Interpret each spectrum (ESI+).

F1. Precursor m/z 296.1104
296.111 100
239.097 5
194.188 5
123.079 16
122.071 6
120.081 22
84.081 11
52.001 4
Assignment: The ion is C12H19NNaO6+. This ion alone may not settle the call. Estimated probability 0.93. Elutes at 35 s.
Fragment ions: 84.081 = C5H10N+; 120.081 = C8H10N+; 123.079 = C6H12NaO+; 296.111 = C12H19NNaO6+ precursor

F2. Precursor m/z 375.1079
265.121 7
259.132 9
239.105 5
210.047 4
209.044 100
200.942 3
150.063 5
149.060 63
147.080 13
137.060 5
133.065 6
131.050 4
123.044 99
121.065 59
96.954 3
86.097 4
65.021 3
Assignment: Best ion formula, uncertain: C19H19O8+. Estimated probability 0.81. Elutes at 193 s.
Fragment ions: 121.065 = C8H9O+; 123.044 = C7H7O2+; 131.050 = C9H7O+; 133.065 = C9H9O+; 137.060 = C8H9O2+; 147.080 = C10H11O+; 149.060 = C9H9O2+; 209.044 = C10H9O5+; 259.132 = C16H19O3+

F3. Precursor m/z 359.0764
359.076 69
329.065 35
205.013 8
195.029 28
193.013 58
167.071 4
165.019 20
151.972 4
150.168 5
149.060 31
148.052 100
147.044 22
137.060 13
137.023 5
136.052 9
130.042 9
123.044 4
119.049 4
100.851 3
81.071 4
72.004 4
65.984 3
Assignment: C18H15O8+; most likely C18H14O8 as [M+H]+. No structure assigned. Estimated probability 0.99. Elutes at 174 s.
Fragment ions: 123.044 = C7H7O2+; 137.023 = C7H5O3+; 137.060 = C8H9O2+; 147.044 = C9H7O2+; 148.052 = C9H8O2+•; 149.060 = C9H9O2+; 165.019 = C8H5O4+; 193.013 = C9H5O5+; 195.029 = C9H7O5+; 329.065 = C17H13O7+ (CH2O lost); 359.076 = C18H15O8+ precursor
Chance of each structure for C18H14O8 [M+H]+: O=c1ccc2cc3c(c(O)c2o1)OC(CO)C(c1ccc(O)c(O)c1)O3 (in silico) (6%); O=c1ccc2cc(O)c3c(c2o1)OC(CO)C(c1ccc(O)c(O)c1)O3 (in silico) (6%); something else (88%)

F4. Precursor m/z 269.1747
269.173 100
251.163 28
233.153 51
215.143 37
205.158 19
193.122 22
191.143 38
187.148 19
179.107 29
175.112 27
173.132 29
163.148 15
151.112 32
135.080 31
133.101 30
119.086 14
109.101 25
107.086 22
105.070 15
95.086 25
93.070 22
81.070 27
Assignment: Level 3: related to the [M+H-H2O]+ ion of Dihydroartemisinin, CC1CCC2C(C)C(O)OC3OC4(C)CCC1C32OO4, with +H2 (+2.0157 Da). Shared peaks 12, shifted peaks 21. Ion formula C15H25O4+. Treat the relationship as a lead only. Elutes at 140 s.
Fragment ions: 81.070 = C6H9+; 93.070 = C7H9+; 95.086 = C7H11+; 105.070 = C8H9+; 107.086 = C8H11+; 109.101 = C8H13+; 119.086 = C9H11+; 133.101 = C10H13+; 135.080 = C9H11O+; 151.112 = C10H15O+; 163.148 = C12H19+; 173.132 = C13H17+ (C2H8O4 lost); 175.112 = C12H15O+ (C3H10O3 lost); 187.148 = C14H19+ (CH6O4 lost); 191.143 = C13H19O+ (C2H6O3 lost); 193.122 = C12H17O2+ (C3H8O2 lost); 205.158 = C14H21O+ (CH2O2 + H2O lost); 215.143 = C15H19O+ (3 H2O lost); 233.153 = C15H21O2+ (2 H2O lost); 269.173 = C15H25O4+ precursor

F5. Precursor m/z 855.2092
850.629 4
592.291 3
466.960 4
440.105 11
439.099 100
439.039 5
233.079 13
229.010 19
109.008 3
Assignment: The ion is C42H40NaO18+. Estimated probability 0.98. Elutes at 232 s.
Fragment ions: 233.079 = C11H14NaO4+; 439.099 = C21H20NaO9+

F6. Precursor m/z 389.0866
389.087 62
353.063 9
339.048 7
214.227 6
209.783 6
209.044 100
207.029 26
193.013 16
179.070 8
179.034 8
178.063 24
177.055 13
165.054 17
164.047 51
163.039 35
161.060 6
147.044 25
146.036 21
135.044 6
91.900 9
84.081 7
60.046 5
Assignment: C19H17O9+; most likely C19H16O9 as [M+H]+. No structure assigned. Class: Coumarinolignans. Estimated probability 0.95. Elutes at 185 s.
Fragment ions: 135.044 = C8H7O2+; 146.036 = C9H6O2+•; 147.044 = C9H7O2+; 161.060 = C10H9O2+; 163.039 = C9H7O3+; 164.047 = C9H8O3+•; 165.054 = C9H9O3+; 177.055 = C10H9O3+; 178.063 = C10H10O3+•; 179.034 = C9H7O4+; 179.070 = C10H11O3+; 193.013 = C9H5O5+; 207.029 = C10H7O5+; 209.044 = C10H9O5+; 389.087 = C19H17O9+ precursor
Chance of each structure for C19H16O9 [M+H]+: COc1cc2ccc(=O)oc2c2c1OC(CO)C(c1cc(O)c(O)c(O)c1)O2 (in silico) (9%); COc1cc2ccc(=O)oc2c2c1OC(c1cc(O)c(O)c(O)c1)C(CO)O2 (in silico) (6%); something else (85%)

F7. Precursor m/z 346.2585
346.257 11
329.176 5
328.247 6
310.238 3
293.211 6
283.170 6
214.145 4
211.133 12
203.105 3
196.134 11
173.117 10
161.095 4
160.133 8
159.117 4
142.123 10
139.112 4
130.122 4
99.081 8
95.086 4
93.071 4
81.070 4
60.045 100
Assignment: Best formula C18H35NO5 as [M+H]+; not identified further. Elutes at 219 s.
Fragment ions: 60.045 = C2H6NO+; 99.081 = C6H11O+; 139.112 = C9H15O+; 142.123 = C8H16NO+; 160.133 = C8H18NO2+; 173.117 = C9H17O3+; 214.145 = C11H20NO3+; 293.211 = C18H29O3+ (2 H2O + NH3 lost); 346.257 = C18H36NO5+ precursor

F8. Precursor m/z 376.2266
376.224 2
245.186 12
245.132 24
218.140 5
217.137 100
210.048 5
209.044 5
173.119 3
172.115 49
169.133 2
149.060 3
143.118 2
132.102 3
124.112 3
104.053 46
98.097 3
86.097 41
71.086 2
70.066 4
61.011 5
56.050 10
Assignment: C17H34N3O4S+; most likely C17H33N3O4S as [M+H]+. No structure assigned. Class: Carboxylic acids and derivatives. Estimated probability 0.98. Elutes at 187 s.
Fragment ions: 56.050 = C3H6N+; 61.011 = C2H5S+; 86.097 = C5H12N+; 104.053 = C4H10NS+; 172.115 = C9H18NS+; 217.137 = C10H21N2OS+; 245.132 = C11H21N2O2S+; 245.186 = C12H25N2O3+; 376.224 = C17H34N3O4S+ precursor

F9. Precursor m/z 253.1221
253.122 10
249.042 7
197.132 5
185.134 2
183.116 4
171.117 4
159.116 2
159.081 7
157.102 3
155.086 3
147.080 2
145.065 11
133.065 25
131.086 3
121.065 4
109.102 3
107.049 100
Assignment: The ion is C17H17O2+. Estimated probability 1.00. Elutes at 255 s.
Fragment ions: 107.049 = C7H7O+; 121.065 = C8H9O+; 133.065 = C9H9O+; 145.065 = C10H9O+; 159.081 = C11H11O+ (C6H6O lost); 197.132 = C15H17+ (C2O2 lost); 253.122 = C17H17O2+ precursor
Chance of each structure for C17H16O2 [M+H]+: 2,2'-spirobi[1,3-dihydroindene]-5,5'-diol, Oc1ccc2c(c1)CC1(C2)Cc2ccc(O)cc2C1 (5%); 1,5-bis(4-hydroxyphenyl)-1,4-pentadiene, Oc1ccc(C=CCC=Cc2ccc(O)cc2)cc1 (4%); Oc1ccc(CC2CC=Cc3cc(O)ccc32)cc1 (3%); something else (88%)

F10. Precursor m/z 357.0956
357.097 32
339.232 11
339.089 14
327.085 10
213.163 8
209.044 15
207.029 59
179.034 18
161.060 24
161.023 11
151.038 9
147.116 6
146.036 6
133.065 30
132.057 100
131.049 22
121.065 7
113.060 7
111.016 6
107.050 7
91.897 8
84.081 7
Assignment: C19H17O7+; most likely C19H16O7 as [M+H]+. No structure assigned. Class: Coumarinolignans. Estimated probability 0.98. Elutes at 232 s.
Fragment ions: 107.050 = C7H7O+; 113.060 = C6H9O2+; 121.065 = C8H9O+; 131.049 = C9H7O+; 132.057 = C9H8O+•; 133.065 = C9H9O+; 161.023 = C9H5O3+; 161.060 = C10H9O2+; 179.034 = C9H7O4+; 207.029 = C10H7O5+; 209.044 = C10H9O5+; 357.097 = C19H17O7+ precursor

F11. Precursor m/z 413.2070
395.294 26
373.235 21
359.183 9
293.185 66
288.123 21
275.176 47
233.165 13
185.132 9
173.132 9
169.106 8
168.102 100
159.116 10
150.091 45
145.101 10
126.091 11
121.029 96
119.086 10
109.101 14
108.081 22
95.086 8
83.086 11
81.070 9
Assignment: The ion is C23H29N2O5+. Estimated probability 0.97. Elutes at 262 s.
Fragment ions: 81.070 = C6H9+; 83.086 = C6H11+; 95.086 = C7H11+; 108.081 = C7H10N+; 109.101 = C8H13+; 119.086 = C9H11+; 121.029 = C7H5O2+; 126.091 = C7H12NO+; 145.101 = C11H13+; 150.091 = C9H12NO+; 159.116 = C12H15+; 168.102 = C9H14NO2+; 173.132 = C13H17+; 233.165 = C14H21N2O+; 275.176 = C16H23N2O2+; 288.123 = C16H18NO4+; 293.185 = C16H25N2O3+

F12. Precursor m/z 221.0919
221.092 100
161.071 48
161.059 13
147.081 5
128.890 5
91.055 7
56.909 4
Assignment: C11H13N2O3+; most likely C11H12N2O3 as [M+H]+. No structure assigned. Estimated probability 0.81. Elutes at 155 s.
Fragment ions: 91.055 = C7H7+; 147.081 = C10H11O+ (CH2N2O2 lost); 161.059 = C10H9O2+ (CH4N2O lost); 161.071 = C9H9N2O+ (C2H4O2 lost); 221.092 = C11H13N2O3+ precursor

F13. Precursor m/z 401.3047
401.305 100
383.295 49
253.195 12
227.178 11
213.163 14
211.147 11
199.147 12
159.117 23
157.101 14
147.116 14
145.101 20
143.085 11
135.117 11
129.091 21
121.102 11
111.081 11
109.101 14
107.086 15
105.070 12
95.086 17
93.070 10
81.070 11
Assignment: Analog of Alfaxalone (CC(=O)C1CCC2C3CCC4CC(O)CCC4(C)C3C(=O)CC12C); mass difference +68.0626, +C5H8. 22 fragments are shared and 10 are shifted. Formula C26H40O3, [M+H]+. The scaffold is a hypothesis. Elutes at 230 s.
Fragment ions: 81.070 = C6H9+; 93.070 = C7H9+; 95.086 = C7H11+; 105.070 = C8H9+; 107.086 = C8H11+; 109.101 = C8H13+; 121.102 = C9H13+; 135.117 = C10H15+; 143.085 = C11H11+; 145.101 = C11H13+; 147.116 = C11H15+; 157.101 = C12H13+; 159.117 = C12H15+; 213.163 = C16H21+; 253.195 = C19H25+; 383.295 = C26H39O2+ (H2O lost); 401.305 = C26H41O3+ precursor

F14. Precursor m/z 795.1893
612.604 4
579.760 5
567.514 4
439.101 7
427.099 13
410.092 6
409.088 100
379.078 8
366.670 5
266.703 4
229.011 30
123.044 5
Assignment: The ion is C40H36NaO16+. Class: Coumarinolignans. Estimated probability 0.96. Elutes at 230 s.
Fragment ions: 123.044 = C7H7O2+; 229.011 = C10H6NaO5+; 379.078 = C19H16NaO7+; 409.088 = C20H18NaO8+; 427.099 = C29H15O4+; 439.101 = C21H20NaO9+

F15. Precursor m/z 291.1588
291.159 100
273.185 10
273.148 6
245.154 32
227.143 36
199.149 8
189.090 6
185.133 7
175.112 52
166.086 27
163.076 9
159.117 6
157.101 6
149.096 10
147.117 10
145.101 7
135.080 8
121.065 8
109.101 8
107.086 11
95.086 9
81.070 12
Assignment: Best ion formula, uncertain: C17H23O4+. Estimated probability 0.72. Elutes at 209 s.
Fragment ions: 81.070 = C6H9+; 95.086 = C7H11+; 107.086 = C8H11+; 109.101 = C8H13+; 121.065 = C8H9O+; 135.080 = C9H11O+; 145.101 = C11H13+; 147.117 = C11H15+; 149.096 = C10H13O+; 157.101 = C12H13+; 159.117 = C12H15+; 163.076 = C10H11O2+; 175.112 = C12H15O+; 185.133 = C14H17+; 199.149 = C15H19+ (C2H4O4 lost); 227.143 = C16H19O+ (CH2O2 + H2O lost); 245.154 = C16H21O2+ (CH2O2 lost); 273.148 = C17H21O3+ (H2O lost); 291.159 = C17H23O4+ precursor

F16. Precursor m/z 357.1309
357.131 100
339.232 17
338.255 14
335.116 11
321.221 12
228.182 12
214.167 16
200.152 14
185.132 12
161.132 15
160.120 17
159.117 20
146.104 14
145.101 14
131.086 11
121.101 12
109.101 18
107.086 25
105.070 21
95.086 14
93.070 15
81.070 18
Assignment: The ion is C18H22NaO6+. This ion alone may not settle the call. Estimated probability 0.91. Elutes at 256 s.
Fragment ions: 81.070 = C6H9+; 93.070 = C7H9+; 95.086 = C7H11+; 105.070 = C8H9+; 107.086 = C8H11+; 109.101 = C8H13+; 121.101 = C9H13+; 131.086 = C10H11+; 145.101 = C11H13+; 159.117 = C12H15+; 161.132 = C12H17+; 185.132 = C14H17+; 357.131 = C18H22NaO6+ precursor

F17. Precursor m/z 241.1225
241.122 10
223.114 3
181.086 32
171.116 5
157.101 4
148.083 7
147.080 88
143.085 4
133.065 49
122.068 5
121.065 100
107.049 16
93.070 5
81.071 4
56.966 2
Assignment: The ion is C16H17O2+. Estimated probability 1.00. Elutes at 225 s.
Fragment ions: 81.071 = C6H9+; 93.070 = C7H9+; 107.049 = C7H7O+; 121.065 = C8H9O+; 133.065 = C9H9O+; 147.080 = C10H11O+ (C6H6O lost); 241.122 = C16H17O2+ precursor

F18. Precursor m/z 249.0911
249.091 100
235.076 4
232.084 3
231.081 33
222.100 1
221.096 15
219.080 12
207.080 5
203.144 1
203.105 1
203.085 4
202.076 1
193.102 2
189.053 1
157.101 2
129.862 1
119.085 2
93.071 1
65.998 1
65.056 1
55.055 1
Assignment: The ion is C17H13O2+. Estimated probability 1.00. Elutes at 199 s.
Fragment ions: 193.102 = C15H13+ (C2O2 lost); 203.085 = C16H11+ (CH2O2 lost); 207.080 = C15H11O+ (C2H2O lost); 219.080 = C16H11O+ (CH2O lost); 221.096 = C16H13O+ (CO lost); 231.081 = C17H11O+ (H2O lost); 235.076 = C16H11O2+ (CH2 lost); 249.091 = C17H13O2+ precursor

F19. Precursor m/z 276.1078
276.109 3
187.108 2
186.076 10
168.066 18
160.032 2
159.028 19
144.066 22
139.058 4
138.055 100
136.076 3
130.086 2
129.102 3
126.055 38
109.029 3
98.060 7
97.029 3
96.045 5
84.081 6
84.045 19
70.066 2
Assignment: The ion is C11H18NO7+. Class: Organooxygen compounds. Estimated probability 1.00. Elutes at 23 s.
Fragment ions: 84.045 = C4H6NO+; 84.081 = C5H10N+; 96.045 = C5H6NO+; 98.060 = C5H8NO+; 126.055 = C6H8NO2+; 138.055 = C7H8NO2+; 144.066 = C6H10NO3+; 168.066 = C8H10NO3+; 186.076 = C8H12NO4+ (C3H6O3 lost); 276.109 = C11H18NO7+ precursor

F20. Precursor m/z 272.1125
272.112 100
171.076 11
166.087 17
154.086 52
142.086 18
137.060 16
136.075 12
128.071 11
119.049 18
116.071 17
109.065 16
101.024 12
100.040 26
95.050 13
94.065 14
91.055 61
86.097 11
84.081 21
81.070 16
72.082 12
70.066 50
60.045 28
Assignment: Best ion formula, uncertain: C12H18NO6+. Estimated probability 0.53. Elutes at 27 s.
Fragment ions: 60.045 = C2H6NO+; 70.066 = C4H8N+; 72.082 = C4H10N+; 81.070 = C6H9+; 84.081 = C5H10N+; 86.097 = C5H12N+; 91.055 = C7H7+; 94.065 = C6H8N+; 95.050 = C6H7O+; 100.040 = C4H6NO2+; 101.024 = C4H5O3+; 109.065 = C7H9O+; 116.071 = C5H10NO2+; 119.049 = C8H7O+; 128.071 = C6H10NO2+; 136.075 = C8H10NO+; 137.060 = C8H9O2+; 142.086 = C7H12NO2+; 154.086 = C8H12NO2+; 166.087 = C9H12NO2+; 272.112 = C12H18NO6+ precursor

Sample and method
Source: Rattus norvegicus
MS platform: Q Exactive
Study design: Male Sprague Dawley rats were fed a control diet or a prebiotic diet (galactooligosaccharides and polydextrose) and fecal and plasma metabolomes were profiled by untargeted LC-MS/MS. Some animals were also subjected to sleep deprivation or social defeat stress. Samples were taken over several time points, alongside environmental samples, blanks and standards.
This injection: strain: Sprague Dawley; latitude and longitude as deposited: 42.06 N, 87.67 W; method: C18 reverse phase, positive mode, Q Exactive; time: time point 2; extract: methanol-water methanol-water (1:1); material: feces; treatment: control diet
Title: ONR Primary - Stool and Plasma
